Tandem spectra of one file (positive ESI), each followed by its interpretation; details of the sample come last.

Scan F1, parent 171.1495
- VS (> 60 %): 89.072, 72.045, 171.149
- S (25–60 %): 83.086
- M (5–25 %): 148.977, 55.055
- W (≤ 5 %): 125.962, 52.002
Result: Ion C9H19N2O+, likely [M+H]+ of C9H18N2O; structure open. (p = 0.91). RT = 411 s.
Assigned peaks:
m/z 171.149 C9H19N2O+ (precursor)
m/z 89.072 C3H9N2O+ loss of C6H10
m/z 83.086 C6H11+ loss of C3H8N2O
m/z 72.045 C3H6NO+ loss of C6H13N
m/z 55.055 C4H7+ loss of C5H12N2O
Possible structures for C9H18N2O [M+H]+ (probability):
28% 3-Cyclohexyl-1,1-dimethylurea, CN(C)C(=O)NC1CCCCC1
72% other

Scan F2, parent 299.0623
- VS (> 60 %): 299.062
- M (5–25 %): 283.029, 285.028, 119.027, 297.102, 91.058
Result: No confident match or formula. RT = 413 s

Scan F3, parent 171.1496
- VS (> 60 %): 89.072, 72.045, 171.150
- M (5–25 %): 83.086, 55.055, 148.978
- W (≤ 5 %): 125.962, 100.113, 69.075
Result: Ion C9H19N2O+, likely [M+H]+ of C9H18N2O; structure open. (p = 0.90). RT = 416 s.
Assigned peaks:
m/z 171.150 C9H19N2O+ (precursor)
m/z 89.072 C3H9N2O+ loss of C6H10
m/z 83.086 C6H11+ loss of C3H8N2O
m/z 72.045 C3H6NO+ loss of C6H13N
m/z 55.055 C4H7+ loss of C5H12N2O
Possible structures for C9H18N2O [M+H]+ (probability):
28% 3-Cyclohexyl-1,1-dimethylurea, CN(C)C(=O)NC1CCCCC1
72% other

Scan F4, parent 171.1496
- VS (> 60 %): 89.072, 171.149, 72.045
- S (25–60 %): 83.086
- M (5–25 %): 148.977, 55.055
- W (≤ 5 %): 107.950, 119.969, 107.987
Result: Ion C9H19N2O+, likely [M+H]+ of C9H18N2O; structure open. (p = 0.90). RT = 427 s.
Assigned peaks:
m/z 171.149 C9H19N2O+ (precursor)
m/z 89.072 C3H9N2O+ loss of C6H10
m/z 83.086 C6H11+ loss of C3H8N2O
m/z 72.045 C3H6NO+ loss of C6H13N
m/z 55.055 C4H7+ loss of C5H12N2O
Possible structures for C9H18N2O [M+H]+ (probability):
28% 3-Cyclohexyl-1,1-dimethylurea, CN(C)C(=O)NC1CCCCC1
72% other

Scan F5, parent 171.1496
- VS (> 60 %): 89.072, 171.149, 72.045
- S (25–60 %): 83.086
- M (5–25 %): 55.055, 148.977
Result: Ion C9H19N2O+, likely [M+H]+ of C9H18N2O; structure open. (p = 0.91). RT = 400 s.
Assigned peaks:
m/z 171.149 C9H19N2O+ (precursor)
m/z 89.072 C3H9N2O+ loss of C6H10
m/z 83.086 C6H11+ loss of C3H8N2O
m/z 72.045 C3H6NO+ loss of C6H13N
m/z 55.055 C4H7+ loss of C5H12N2O
Possible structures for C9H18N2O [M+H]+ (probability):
28% 3-Cyclohexyl-1,1-dimethylurea, CN(C)C(=O)NC1CCCCC1
72% other

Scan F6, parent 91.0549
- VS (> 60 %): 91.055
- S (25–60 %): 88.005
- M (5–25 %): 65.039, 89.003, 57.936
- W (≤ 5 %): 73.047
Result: Unknown. RT = 430 s

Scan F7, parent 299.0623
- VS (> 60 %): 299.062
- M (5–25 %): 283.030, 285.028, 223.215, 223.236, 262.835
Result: No confident match or formula. RT = 418 s

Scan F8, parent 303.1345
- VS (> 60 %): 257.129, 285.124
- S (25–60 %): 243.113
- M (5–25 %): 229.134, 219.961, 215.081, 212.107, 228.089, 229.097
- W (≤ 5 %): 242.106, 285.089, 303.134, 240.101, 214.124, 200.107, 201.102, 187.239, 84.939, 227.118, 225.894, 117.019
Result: Ion C16H19N2O4+, likely [M+H]+ of C16H18N2O4; structure open. (p = 0.96). RT = 418 s.
Assigned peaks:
m/z 303.134 C16H19N2O4+ (precursor)
m/z 285.124 C16H17N2O3+ loss of H2O
m/z 257.129 C15H17N2O2+ loss of CH2O2
m/z 243.113 C14H15N2O2+ loss of C2H4O2
m/z 229.134 C14H17N2O+ loss of C2H2O3
Possible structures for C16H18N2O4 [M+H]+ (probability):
26% C=CC1=C(C)C(=CC2=C(C)C(CCC(=O)O)C(=O)N2)NC1=O
26% C=CC1=C(C)C(=O)NC1=CC1=C(C)C(CCC(=O)O)C(=O)N1
48% other

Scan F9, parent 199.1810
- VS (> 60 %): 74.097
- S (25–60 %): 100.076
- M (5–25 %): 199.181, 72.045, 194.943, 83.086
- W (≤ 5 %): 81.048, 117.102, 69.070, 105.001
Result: Ion C11H23N2O+, likely [M+H]+ of C11H22N2O; structure open. Class: Organic carbonic acids and derivatives. (p = 0.95). RT = 415 s.
Assigned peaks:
m/z 199.181 C11H23N2O+ (precursor)
m/z 100.076 C5H10NO+ loss of C6H13N
m/z 83.086 C6H11+ loss of C5H12N2O
m/z 74.097 C4H12N+ loss of C7H11NO
m/z 72.045 C3H6NO+ loss of C8H17N
Possible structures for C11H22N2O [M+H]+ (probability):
20% 3-cyclohexyl-1,1-diethylurea, CCN(CC)C(=O)NC1CCCCC1
80% other

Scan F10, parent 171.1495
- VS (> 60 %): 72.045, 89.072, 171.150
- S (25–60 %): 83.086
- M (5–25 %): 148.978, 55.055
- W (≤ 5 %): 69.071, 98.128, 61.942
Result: Ion C9H19N2O+, likely [M+H]+ of C9H18N2O; structure open. (p = 0.90). RT = 405 s.
Assigned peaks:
m/z 171.150 C9H19N2O+ (precursor)
m/z 89.072 C3H9N2O+ loss of C6H10
m/z 83.086 C6H11+ loss of C3H8N2O
m/z 72.045 C3H6NO+ loss of C6H13N
m/z 55.055 C4H7+ loss of C5H12N2O
Possible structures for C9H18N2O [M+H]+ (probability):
28% 3-Cyclohexyl-1,1-dimethylurea, CN(C)C(=O)NC1CCCCC1
72% other

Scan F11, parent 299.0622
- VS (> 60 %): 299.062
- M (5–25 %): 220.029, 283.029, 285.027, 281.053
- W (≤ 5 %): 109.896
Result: Not annotated. RT = 397 s

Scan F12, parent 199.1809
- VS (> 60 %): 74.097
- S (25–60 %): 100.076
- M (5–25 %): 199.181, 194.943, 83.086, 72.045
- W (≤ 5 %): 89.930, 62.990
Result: Ion C11H23N2O+, likely [M+H]+ of C11H22N2O; structure open. Class: Organic carbonic acids and derivatives. (p = 0.95). RT = 398 s.
Assigned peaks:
m/z 199.181 C11H23N2O+ (precursor)
m/z 100.076 C5H10NO+ loss of C6H13N
m/z 83.086 C6H11+ loss of C5H12N2O
m/z 74.097 C4H12N+ loss of C7H11NO
m/z 72.045 C3H6NO+ loss of C8H17N
Possible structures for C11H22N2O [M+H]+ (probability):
20% 3-cyclohexyl-1,1-diethylurea, CCN(CC)C(=O)NC1CCCCC1
80% other

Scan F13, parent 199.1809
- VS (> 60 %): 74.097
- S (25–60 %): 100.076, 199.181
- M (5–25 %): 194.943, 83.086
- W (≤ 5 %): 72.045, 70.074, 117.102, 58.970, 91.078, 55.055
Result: Ion C11H23N2O+, likely [M+H]+ of C11H22N2O; structure open. Class: Organic carbonic acids and derivatives. (p = 0.95). RT = 409 s.
Assigned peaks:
m/z 199.181 C11H23N2O+ (precursor)
m/z 100.076 C5H10NO+ loss of C6H13N
m/z 83.086 C6H11+ loss of C5H12N2O
m/z 74.097 C4H12N+ loss of C7H11NO
m/z 72.045 C3H6NO+ loss of C8H17N
Possible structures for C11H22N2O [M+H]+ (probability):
20% 3-cyclohexyl-1,1-diethylurea, CCN(CC)C(=O)NC1CCCCC1
80% other

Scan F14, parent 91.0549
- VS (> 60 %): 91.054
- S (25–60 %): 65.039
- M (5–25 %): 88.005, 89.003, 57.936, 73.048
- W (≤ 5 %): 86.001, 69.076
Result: No confident match or formula. RT = 410 s

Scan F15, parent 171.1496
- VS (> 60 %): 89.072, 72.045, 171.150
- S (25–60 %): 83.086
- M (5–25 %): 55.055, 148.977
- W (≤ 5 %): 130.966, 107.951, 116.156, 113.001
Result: Ion C9H19N2O+, likely [M+H]+ of C9H18N2O; structure open. (p = 0.90). RT = 422 s.
Assigned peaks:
m/z 171.150 C9H19N2O+ (precursor)
m/z 89.072 C3H9N2O+ loss of C6H10
m/z 83.086 C6H11+ loss of C3H8N2O
m/z 72.045 C3H6NO+ loss of C6H13N
m/z 55.055 C4H7+ loss of C5H12N2O
Possible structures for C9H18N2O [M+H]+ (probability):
28% 3-Cyclohexyl-1,1-dimethylurea, CN(C)C(=O)NC1CCCCC1
72% other

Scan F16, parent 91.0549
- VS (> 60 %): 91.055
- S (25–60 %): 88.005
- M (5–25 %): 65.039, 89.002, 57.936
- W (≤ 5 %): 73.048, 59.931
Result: No annotation. RT = 419 s

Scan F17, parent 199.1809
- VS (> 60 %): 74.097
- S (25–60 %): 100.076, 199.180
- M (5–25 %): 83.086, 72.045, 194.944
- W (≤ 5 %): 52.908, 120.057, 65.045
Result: Ion C11H23N2O+, likely [M+H]+ of C11H22N2O; structure open. Class: Organic carbonic acids and derivatives. (p = 0.95). RT = 404 s.
Assigned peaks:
m/z 199.180 C11H23N2O+ (precursor)
m/z 100.076 C5H10NO+ loss of C6H13N
m/z 83.086 C6H11+ loss of C5H12N2O
m/z 74.097 C4H12N+ loss of C7H11NO
m/z 72.045 C3H6NO+ loss of C8H17N
Possible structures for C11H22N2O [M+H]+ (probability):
20% 3-cyclohexyl-1,1-diethylurea, CCN(CC)C(=O)NC1CCCCC1
80% other

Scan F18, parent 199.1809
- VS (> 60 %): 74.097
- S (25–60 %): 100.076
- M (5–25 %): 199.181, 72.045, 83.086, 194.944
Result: Ion C11H23N2O+, likely [M+H]+ of C11H22N2O; structure open. Class: Organic carbonic acids and derivatives. (p = 0.96). RT = 426 s.
Assigned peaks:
m/z 199.181 C11H23N2O+ (precursor)
m/z 100.076 C5H10NO+ loss of C6H13N
m/z 83.086 C6H11+ loss of C5H12N2O
m/z 74.097 C4H12N+ loss of C7H11NO
m/z 72.045 C3H6NO+ loss of C8H17N
Possible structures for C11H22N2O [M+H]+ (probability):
20% 3-cyclohexyl-1,1-diethylurea, CCN(CC)C(=O)NC1CCCCC1
80% other

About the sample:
Sample origin: Synechococcus elongatus
Mass spectrometer: Q Exactive HF
Genotype: wild type
Treatment: CutA protein flow injection
Extract: 80% methanol
Project: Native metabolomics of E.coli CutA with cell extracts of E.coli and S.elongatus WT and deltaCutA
Keywords: CutA, native metabolomics
Repository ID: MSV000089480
